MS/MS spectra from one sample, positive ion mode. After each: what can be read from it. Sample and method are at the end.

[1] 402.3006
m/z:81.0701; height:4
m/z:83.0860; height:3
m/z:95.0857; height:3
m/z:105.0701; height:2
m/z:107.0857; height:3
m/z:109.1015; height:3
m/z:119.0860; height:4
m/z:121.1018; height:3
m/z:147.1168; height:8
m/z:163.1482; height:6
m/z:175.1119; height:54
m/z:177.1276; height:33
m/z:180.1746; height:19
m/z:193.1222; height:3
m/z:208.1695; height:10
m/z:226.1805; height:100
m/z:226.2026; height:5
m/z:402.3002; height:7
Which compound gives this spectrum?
Ion formula probably C25H40NO3+. Eluted at 10.9 min.
Annotated peaks: 147.1168 C11H15+; 163.1482 C12H19+; 175.1119 C12H15O+; 177.1276 C12H17O+; 180.1746 C12H22N+; 208.1695 C13H22NO+; 226.1805 C13H24NO2+; 402.3002 C25H40NO3+ (precursor)

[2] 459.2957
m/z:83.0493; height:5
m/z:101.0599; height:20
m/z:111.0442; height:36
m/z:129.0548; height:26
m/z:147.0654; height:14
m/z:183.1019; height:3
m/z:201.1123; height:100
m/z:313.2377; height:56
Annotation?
Ion C24H43O8+, likely [M+H]+ of C24H42O8; structure open. Eluted at 10.5 min.
Annotated peaks: 83.0493 C5H7O+; 101.0599 C5H9O2+; 111.0442 C6H7O2+; 129.0548 C6H9O3+; 147.0654 C6H11O4+; 201.1123 C10H17O4+; 313.2377 C18H33O4+

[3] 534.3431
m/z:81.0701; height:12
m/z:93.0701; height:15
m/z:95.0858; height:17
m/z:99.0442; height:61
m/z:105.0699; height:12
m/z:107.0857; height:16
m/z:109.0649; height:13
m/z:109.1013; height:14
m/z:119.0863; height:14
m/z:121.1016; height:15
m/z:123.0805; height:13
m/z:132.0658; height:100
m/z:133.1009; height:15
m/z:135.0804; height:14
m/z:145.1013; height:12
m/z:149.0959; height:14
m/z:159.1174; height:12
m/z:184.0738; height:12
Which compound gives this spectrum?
Ion formula C30H48NO7+; adduct and structure open. Eluted at 9.8 min.
Annotated peaks: 81.0701 C6H9+; 93.0701 C7H9+; 95.0858 C7H11+; 99.0442 C5H7O2+; 105.0699 C8H9+; 107.0857 C8H11+; 109.0649 C7H9O+; 109.1013 C8H13+; 119.0863 C9H11+; 121.1016 C9H13+; 123.0805 C8H11O+; 132.0658 C5H10NO3+; 133.1009 C10H13+; 135.0804 C9H11O+; 145.1013 C11H13+; 149.0959 C10H13O+; 159.1174 C12H15+; 184.0738 C9H12O4+•

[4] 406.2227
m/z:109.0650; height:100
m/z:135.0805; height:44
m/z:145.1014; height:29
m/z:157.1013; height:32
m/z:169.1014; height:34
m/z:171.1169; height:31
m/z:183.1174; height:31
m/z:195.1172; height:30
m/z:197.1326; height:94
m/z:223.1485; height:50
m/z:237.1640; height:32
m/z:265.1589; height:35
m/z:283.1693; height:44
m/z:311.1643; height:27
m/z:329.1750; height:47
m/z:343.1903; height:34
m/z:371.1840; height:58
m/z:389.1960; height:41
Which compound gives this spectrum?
Ion C22H32NO6+, likely [M+NH4]+ of C22H28O6; structure open. Eluted at 9.0 min.
Annotated peaks: 109.0650 C7H9O+; 135.0805 C9H11O+; 145.1014 C11H13+; 157.1013 C12H13+; 169.1014 C13H13+; 171.1169 C13H15+; 183.1174 C14H15+; 195.1172 C15H15+; 197.1326 C15H17+; 223.1485 C17H19+; 237.1640 C18H21+; 265.1589 C19H21O+; 283.1693 C19H23O2+; 311.1643 C20H23O3+ (loss of C2H9NO3); 329.1750 C20H25O4+ (loss of C2H7NO2); 343.1903 C21H27O4+ (loss of CH5NO2); 389.1960 C22H29O6+ (loss of NH3)

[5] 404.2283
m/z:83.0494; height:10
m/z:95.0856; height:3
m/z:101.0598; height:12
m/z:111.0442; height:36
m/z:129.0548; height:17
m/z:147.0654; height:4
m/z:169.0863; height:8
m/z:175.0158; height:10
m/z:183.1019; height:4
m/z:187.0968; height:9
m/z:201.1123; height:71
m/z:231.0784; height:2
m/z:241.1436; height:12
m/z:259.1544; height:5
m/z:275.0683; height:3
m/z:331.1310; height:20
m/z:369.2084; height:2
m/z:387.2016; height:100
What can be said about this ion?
Ion C19H34NO8+, likely [M+NH4]+ of C19H30O8; structure open. Eluted at 9.4 min.
Annotated peaks: 83.0494 C5H7O+; 101.0598 C5H9O2+; 111.0442 C6H7O2+; 129.0548 C6H9O3+; 147.0654 C6H11O4+; 169.0863 C9H13O3+; 187.0968 C9H15O4+; 201.1123 C10H17O4+; 241.1436 C13H21O4+; 259.1544 C13H23O5+; 387.2016 C19H31O8+ (loss of NH3)

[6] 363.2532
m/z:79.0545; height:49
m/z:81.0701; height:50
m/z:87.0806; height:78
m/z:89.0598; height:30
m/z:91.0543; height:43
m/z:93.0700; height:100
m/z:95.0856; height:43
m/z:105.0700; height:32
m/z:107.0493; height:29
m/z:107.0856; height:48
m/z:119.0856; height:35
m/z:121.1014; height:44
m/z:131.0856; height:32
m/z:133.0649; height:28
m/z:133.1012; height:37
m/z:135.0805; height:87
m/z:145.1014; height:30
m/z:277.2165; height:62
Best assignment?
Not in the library, but it fragments like 7-hydroxy-1,4a-dimethyl-9-oxo-7-propan-2-yl-2,3,4,4b,5,6,10,10a-octahydrophenanthrene-1-carboxylic acid (CC(C)C1(O)C=C2C(=O)CC3C(C)(C(=O)O)CCCC3(C)C2CC1) offset by +28.0313 = +C2H4. (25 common, 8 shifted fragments) Formula C22H34O4, [M+H]+. The formula is firmer than the structure. Eluted at 10.6 min.
Annotated peaks: 79.0545 C6H7+; 81.0701 C6H9+; 87.0806 C5H11O+; 91.0543 C7H7+; 93.0700 C7H9+; 95.0856 C7H11+; 105.0700 C8H9+; 107.0493 C7H7O+; 107.0856 C8H11+; 119.0856 C9H11+; 121.1014 C9H13+; 131.0856 C10H11+; 133.1012 C10H13+; 135.0805 C9H11O+; 145.1014 C11H13+

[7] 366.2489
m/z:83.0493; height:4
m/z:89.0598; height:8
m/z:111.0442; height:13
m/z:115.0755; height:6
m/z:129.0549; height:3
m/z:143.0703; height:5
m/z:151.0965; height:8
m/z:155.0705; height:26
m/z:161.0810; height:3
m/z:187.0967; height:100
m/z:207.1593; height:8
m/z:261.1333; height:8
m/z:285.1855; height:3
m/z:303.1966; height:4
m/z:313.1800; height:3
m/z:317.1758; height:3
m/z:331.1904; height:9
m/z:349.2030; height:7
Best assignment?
Ion C17H36NO7+, likely [M+NH4]+ of C17H32O7; structure open. Eluted at 9.2 min.
Annotated peaks: 83.0493 C5H7O+; 89.0598 C4H9O2+; 111.0442 C6H7O2+; 115.0755 C6H11O2+; 143.0703 C7H11O3+; 151.0965 C6H15O4+; 155.0705 C8H11O3+; 187.0967 C9H15O4+; 207.1593 C10H23O4+

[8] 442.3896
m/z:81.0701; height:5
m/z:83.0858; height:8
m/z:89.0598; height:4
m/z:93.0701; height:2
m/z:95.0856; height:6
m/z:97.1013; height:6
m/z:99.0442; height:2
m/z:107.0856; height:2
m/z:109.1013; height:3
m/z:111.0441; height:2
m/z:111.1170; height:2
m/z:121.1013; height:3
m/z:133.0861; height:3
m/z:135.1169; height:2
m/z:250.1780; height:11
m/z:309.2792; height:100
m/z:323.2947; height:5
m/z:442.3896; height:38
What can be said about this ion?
Ion formula C26H52NO4+; adduct and structure open. Eluted at 10.3 min.
Annotated peaks: 81.0701 C6H9+; 83.0858 C6H11+; 95.0856 C7H11+; 97.1013 C7H13+; 309.2792 C20H37O2+; 323.2947 C21H39O2+; 442.3896 C26H52NO4+ (precursor)

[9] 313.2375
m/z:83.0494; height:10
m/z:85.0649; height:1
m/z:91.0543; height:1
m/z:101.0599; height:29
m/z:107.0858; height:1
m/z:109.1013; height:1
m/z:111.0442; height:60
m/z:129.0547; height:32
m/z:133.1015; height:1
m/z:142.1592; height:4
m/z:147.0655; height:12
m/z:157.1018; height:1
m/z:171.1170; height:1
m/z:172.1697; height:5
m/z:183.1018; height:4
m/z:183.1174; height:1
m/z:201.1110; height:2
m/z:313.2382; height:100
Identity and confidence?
Ion formula C18H33O4+; adduct and structure open. Eluted at 10.4 min.
Annotated peaks: 83.0494 C5H7O+; 101.0599 C5H9O2+; 111.0442 C6H7O2+; 129.0547 C6H9O3+; 147.0655 C6H11O4+; 183.1018 C10H15O3+; 313.2382 C18H33O4+ (precursor)

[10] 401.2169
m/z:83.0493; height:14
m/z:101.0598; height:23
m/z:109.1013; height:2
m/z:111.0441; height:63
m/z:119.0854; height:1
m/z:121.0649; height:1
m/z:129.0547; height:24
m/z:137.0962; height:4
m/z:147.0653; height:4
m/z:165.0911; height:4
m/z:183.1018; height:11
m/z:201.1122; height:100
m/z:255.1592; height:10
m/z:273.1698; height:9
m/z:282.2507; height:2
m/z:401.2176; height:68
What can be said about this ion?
Ion formula C20H33O8+; adduct and structure open. Eluted at 9.7 min.
Annotated peaks: 83.0493 C5H7O+; 101.0598 C5H9O2+; 111.0441 C6H7O2+; 129.0547 C6H9O3+; 147.0653 C6H11O4+; 183.1018 C10H15O3+; 201.1122 C10H17O4+; 255.1592 C14H23O4+; 273.1698 C14H25O5+; 401.2176 C20H33O8+ (precursor)

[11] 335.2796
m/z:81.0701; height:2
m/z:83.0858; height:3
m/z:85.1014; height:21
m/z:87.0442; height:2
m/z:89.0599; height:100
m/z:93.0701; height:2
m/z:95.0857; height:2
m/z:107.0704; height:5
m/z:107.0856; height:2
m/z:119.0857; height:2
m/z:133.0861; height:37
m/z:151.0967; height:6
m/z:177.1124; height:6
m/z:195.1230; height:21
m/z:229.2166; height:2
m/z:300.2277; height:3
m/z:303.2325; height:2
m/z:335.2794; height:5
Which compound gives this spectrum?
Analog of Tetraethyleneglycol monobutyl ether (CCCCOCCOCCOCCOCCO); mass difference +84.0939, +C6H12. 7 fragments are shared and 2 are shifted. Ion C18H39O5+, neutral C18H38O5. The link is tentative. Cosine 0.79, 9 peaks. Eluted at 10.3 min.
Annotated peaks: 83.0858 C6H11+; 87.0442 C4H7O2+; 107.0704 C4H11O3+; 151.0967 C6H15O4+; 195.1230 C8H19O5+; 229.2166 C14H29O2+; 335.2794 C18H39O5+ (precursor)

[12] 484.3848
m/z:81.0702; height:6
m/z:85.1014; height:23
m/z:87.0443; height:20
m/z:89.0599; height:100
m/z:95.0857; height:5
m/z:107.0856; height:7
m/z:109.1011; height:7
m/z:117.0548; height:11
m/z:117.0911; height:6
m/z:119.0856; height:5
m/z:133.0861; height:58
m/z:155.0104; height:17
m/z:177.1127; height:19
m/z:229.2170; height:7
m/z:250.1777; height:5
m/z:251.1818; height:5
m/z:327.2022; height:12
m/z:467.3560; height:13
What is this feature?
Ion C24H54NO8+, likely [M+NH4]+ of C24H50O8; structure open. Eluted at 10.2 min.
Annotated peaks: 81.0702 C6H9+; 85.1014 C6H13+; 87.0443 C4H7O2+; 89.0599 C4H9O2+; 95.0857 C7H11+; 107.0856 C8H11+; 109.1011 C8H13+; 117.0548 C5H9O3+; 117.0911 C6H13O2+; 119.0856 C9H11+; 133.0861 C6H13O3+; 177.1127 C8H17O4+; 229.2170 C14H29O2+; 327.2022 C14H31O8+
Structure candidates for C24H50O8 [M+NH4]+, most likely first: CCCCCCCCCCOCCOCCOCCOCCOCCOCCOCCO 50%; not listed 50%

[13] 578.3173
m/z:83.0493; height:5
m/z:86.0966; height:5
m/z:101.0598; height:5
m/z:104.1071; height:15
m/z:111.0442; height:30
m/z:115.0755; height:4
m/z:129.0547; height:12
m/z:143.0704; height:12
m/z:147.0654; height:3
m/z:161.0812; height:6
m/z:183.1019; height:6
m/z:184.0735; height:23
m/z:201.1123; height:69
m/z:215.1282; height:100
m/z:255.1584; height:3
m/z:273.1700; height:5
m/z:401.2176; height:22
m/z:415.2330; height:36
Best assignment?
Ion C27H48NO12+, likely [M+NH4]+ of C27H44O12; structure open. Likely class: Carboxylic acids and derivatives. Eluted at 9.7 min.
Annotated peaks: 83.0493 C5H7O+; 101.0598 C5H9O2+; 111.0442 C6H7O2+; 115.0755 C6H11O2+; 129.0547 C6H9O3+; 143.0704 C7H11O3+; 161.0812 C7H13O4+; 183.1019 C10H15O3+; 184.0735 C9H12O4+•; 201.1123 C10H17O4+; 215.1282 C11H19O4+; 273.1700 C14H25O5+; 401.2176 C20H33O8+; 415.2330 C21H35O8+
Structure candidates for C27H44O12 [M+NH4]+, most likely first: COC(=O)CCCCC(=O)OCCCCOC(=O)CCCCC(=O)OCCCCOC(=O)CCCCC(=O)O (in silico) 15%; not listed 85%

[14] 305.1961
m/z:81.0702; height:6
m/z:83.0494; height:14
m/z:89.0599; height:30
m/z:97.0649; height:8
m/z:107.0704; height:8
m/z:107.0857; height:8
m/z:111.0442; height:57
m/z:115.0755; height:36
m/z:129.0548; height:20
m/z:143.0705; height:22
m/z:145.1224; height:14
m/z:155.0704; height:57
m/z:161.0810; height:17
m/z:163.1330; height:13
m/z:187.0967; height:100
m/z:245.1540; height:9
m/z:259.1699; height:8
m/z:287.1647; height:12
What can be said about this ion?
Ion C15H29O6+, likely [M+H]+ of C15H28O6; structure open. Eluted at 9.3 min.
Annotated peaks: 81.0702 C6H9+; 83.0494 C5H7O+; 89.0599 C4H9O2+; 97.0649 C6H9O+; 107.0704 C4H11O3+; 107.0857 C8H11+; 111.0442 C6H7O2+; 115.0755 C6H11O2+; 129.0548 C6H9O3+; 143.0705 C7H11O3+; 145.1224 C8H17O2+; 155.0704 C8H11O3+; 161.0810 C7H13O4+; 163.1330 C8H19O3+; 187.0967 C9H15O4+

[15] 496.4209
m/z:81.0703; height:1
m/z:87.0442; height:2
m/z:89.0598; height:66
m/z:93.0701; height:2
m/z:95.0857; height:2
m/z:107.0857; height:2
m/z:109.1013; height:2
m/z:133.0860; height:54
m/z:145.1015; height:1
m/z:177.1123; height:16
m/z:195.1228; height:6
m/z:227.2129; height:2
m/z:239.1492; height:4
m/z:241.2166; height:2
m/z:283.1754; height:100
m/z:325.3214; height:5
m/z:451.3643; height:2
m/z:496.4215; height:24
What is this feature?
Ion C26H58NO7+, likely [M+NH4]+ of C26H54O7; structure open. Eluted at 10.5 min.
Annotated peaks: 195.1228 C8H19O5+; 239.1492 C10H23O6+; 283.1754 C12H27O7+; 496.4215 C26H58NO7+ (precursor)
Structure candidates for C26H54O7 [M+NH4]+, most likely first: 3,6,9,12,15,18-Hexaoxadotriacontan-1-ol, CCCCCCCCCCCCCCOCCOCCOCCOCCOCCOCCO 30%; CCCCCCCCCCCCC(C)OCCOCCOCCOCCOCCOCCO (in silico) 7%; not listed 63%

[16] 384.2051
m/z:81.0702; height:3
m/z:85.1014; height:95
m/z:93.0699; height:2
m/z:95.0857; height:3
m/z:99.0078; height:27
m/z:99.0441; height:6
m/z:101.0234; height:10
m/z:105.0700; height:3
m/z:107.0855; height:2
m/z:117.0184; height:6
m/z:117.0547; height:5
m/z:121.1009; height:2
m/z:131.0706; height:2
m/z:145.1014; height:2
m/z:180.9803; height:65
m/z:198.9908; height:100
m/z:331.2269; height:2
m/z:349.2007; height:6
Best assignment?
Ion C16H34NO7S+, likely [M+NH4]+ of C16H30O7S; structure open. Eluted at 9.6 min.
Annotated peaks: 85.1014 C6H13+; 99.0078 C4H3O3+; 99.0441 C5H7O2+; 101.0234 C4H5O3+; 117.0184 C4H5O4+; 117.0547 C5H9O3+; 180.9803 C4H5O6S+; 198.9908 C4H7O7S+
Structure candidates for C16H30O7S [M+NH4]+, most likely first: 1,4-di(hexan-2-yloxy)-1,4-dioxobutane-2-sulfonic acid, CCCCC(C)OC(=O)CC(C(=O)OC(C)CCCC)S(=O)(=O)O 6%; CC(C)CC(C)OC(=O)CC(C(=O)OC(C)CC(C)C)S(=O)(=O)O 5%; 1,4-bis(2-ethylbutoxy)-1,4-dioxobutane-2-sulfonic acid, CCC(CC)COC(=O)CC(C(=O)OCC(CC)CC)S(=O)(=O)O 4%; 1,4-dihexoxy-1,4-dioxobutane-2-sulfonic acid, CCCCCCOC(=O)CC(C(=O)OCCCCCC)S(=O)(=O)O 3%; CC(OC(=O)CC(C(=O)OC(C)C(C)(C)C)S(=O)(=O)O)C(C)(C)C 3%; not listed 79%

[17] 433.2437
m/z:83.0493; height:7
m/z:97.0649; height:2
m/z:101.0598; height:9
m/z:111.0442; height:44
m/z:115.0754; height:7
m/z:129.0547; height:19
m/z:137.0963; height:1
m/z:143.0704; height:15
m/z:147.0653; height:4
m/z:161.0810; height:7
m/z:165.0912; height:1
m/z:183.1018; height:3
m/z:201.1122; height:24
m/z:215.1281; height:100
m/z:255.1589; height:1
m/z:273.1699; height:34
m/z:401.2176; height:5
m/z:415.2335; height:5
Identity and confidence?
Ion C21H37O9+, likely [M+H]+ of C21H36O9; structure open. Eluted at 9.1 min.
Annotated peaks: 83.0493 C5H7O+; 101.0598 C5H9O2+; 111.0442 C6H7O2+; 115.0754 C6H11O2+; 129.0547 C6H9O3+; 143.0704 C7H11O3+; 147.0653 C6H11O4+; 161.0810 C7H13O4+; 201.1122 C10H17O4+; 215.1281 C11H19O4+; 273.1699 C14H25O5+; 401.2176 C20H33O8+ (loss of CH4O); 415.2335 C21H35O8+ (loss of H2O)

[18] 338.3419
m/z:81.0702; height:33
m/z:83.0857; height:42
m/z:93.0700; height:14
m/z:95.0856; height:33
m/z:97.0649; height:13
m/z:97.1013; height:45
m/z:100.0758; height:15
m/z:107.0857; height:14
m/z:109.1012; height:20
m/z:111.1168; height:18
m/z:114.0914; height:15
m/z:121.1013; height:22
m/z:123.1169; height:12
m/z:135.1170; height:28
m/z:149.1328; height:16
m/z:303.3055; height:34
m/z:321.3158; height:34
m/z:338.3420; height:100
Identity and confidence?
Lipid FA 22:1 amide (C22H43NO, [M+H]+), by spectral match. Eluted at 12.1 min.
Annotated peaks: 81.0702 C6H9+; 83.0857 C6H11+; 93.0700 C7H9+; 95.0856 C7H11+; 97.0649 C6H9O+; 97.1013 C7H13+; 100.0758 C5H10NO+; 107.0857 C8H11+; 109.1012 C8H13+; 111.1168 C8H15+; 114.0914 C6H12NO+; 121.1013 C9H13+; 123.1169 C9H15+; 135.1170 C10H15+; 149.1328 C11H17+; 303.3055 C22H39+ (loss of H2O + NH3); 321.3158 C22H41O+ (loss of NH3); 338.3420 C22H44NO+ (precursor)

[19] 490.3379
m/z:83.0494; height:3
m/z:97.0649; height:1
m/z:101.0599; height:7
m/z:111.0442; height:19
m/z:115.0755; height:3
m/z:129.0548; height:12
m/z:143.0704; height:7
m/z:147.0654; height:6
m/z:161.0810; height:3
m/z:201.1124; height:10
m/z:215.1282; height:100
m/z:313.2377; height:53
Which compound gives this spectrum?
Ion formula C25H48NO8+; adduct and structure open. Eluted at 10.8 min.
Annotated peaks: 101.0599 C5H9O2+; 111.0442 C6H7O2+; 129.0548 C6H9O3+; 143.0704 C7H11O3+; 147.0654 C6H11O4+; 201.1124 C10H17O4+; 215.1282 C11H19O4+; 313.2377 C18H33O4+

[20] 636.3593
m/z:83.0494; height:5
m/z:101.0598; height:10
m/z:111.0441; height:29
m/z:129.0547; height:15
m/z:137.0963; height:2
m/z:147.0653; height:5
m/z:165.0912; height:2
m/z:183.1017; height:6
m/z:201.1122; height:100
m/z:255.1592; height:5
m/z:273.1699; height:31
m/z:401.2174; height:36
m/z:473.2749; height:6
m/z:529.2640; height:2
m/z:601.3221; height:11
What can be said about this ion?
Ion C30H54NO13+, likely [M+NH4]+ of C30H50O13; structure open. Eluted at 9.4 min.
Annotated peaks: 83.0494 C5H7O+; 101.0598 C5H9O2+; 111.0441 C6H7O2+; 129.0547 C6H9O3+; 147.0653 C6H11O4+; 183.1017 C10H15O3+; 201.1122 C10H17O4+; 255.1592 C14H23O4+; 273.1699 C14H25O5+; 401.2174 C20H33O8+; 473.2749 C24H41O9+; 601.3221 C30H49O12+ (loss of H2O + NH3)
Structure candidates for C30H50O13 [M+NH4]+, most likely first: O=C(O)CCCCC(=O)OCCCCOC(=O)CCCCC(=O)OCCCCOC(=O)CCCCC(=O)OCCCCO (in silico) 19%; not listed 81%

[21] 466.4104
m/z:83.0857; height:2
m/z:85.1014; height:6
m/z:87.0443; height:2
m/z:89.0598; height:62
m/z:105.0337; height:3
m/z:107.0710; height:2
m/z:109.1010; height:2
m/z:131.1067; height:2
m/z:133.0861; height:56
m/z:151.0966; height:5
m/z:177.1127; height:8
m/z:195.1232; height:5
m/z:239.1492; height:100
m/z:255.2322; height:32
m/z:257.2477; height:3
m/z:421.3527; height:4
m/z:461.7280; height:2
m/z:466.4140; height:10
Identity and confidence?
Ion C25H56NO6+, likely [M+NH4]+ of C25H52O6; structure open. Eluted at 10.9 min.
Annotated peaks: 85.1014 C6H13+; 151.0966 C6H15O4+; 195.1232 C8H19O5+; 239.1492 C10H23O6+; 255.2322 C16H31O2+; 421.3527 C23H49O6+ (loss of C2H7N); 466.4140 C25H56NO6+ (precursor)
Structure candidates for C25H52O6 [M+NH4]+, most likely first: CCCCCCCCCCCCCCCOCCOCCOCCOCCOCCO 44%; not listed 56%

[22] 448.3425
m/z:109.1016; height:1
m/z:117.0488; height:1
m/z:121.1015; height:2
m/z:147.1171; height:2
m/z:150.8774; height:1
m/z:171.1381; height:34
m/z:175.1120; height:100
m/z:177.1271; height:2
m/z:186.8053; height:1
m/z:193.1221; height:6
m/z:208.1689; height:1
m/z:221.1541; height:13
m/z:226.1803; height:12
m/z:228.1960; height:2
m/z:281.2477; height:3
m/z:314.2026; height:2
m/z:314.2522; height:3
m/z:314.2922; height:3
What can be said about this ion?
Ion formula probably C27H46NO4+. Eluted at 10.9 min.
Annotated peaks: 171.1381 C10H19O2+; 175.1120 C12H15O+; 193.1221 C12H17O2+; 221.1541 C14H21O2+; 226.1803 C13H24NO2+

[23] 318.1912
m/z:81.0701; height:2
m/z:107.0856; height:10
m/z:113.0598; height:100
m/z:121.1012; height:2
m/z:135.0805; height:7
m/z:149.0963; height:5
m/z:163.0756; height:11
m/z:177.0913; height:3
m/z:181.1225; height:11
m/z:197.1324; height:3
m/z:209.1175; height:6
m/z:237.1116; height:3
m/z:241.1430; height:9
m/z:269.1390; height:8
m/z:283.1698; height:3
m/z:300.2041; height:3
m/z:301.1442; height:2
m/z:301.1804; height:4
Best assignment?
Ion C15H28NO6+, likely [M+NH4]+ of C15H24O6; structure open. Eluted at 9.3 min.
Annotated peaks: 107.0856 C8H11+; 113.0598 C6H9O2+; 135.0805 C9H11O+; 149.0963 C10H13O+; 163.0756 C10H11O2+; 181.1225 C11H17O2+; 209.1175 C12H17O3+; 241.1430 C13H21O4+ (loss of C2H7NO2); 269.1390 C14H21O5+ (loss of CH7NO)

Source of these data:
Source given for the study: Ocean Environmental Samples
Acquired on: Q Exactive
Study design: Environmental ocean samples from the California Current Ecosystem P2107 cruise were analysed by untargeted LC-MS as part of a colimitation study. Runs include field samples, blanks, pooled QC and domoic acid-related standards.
Method: Q Exactive
Data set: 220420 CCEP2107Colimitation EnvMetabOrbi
Tags: Ocean
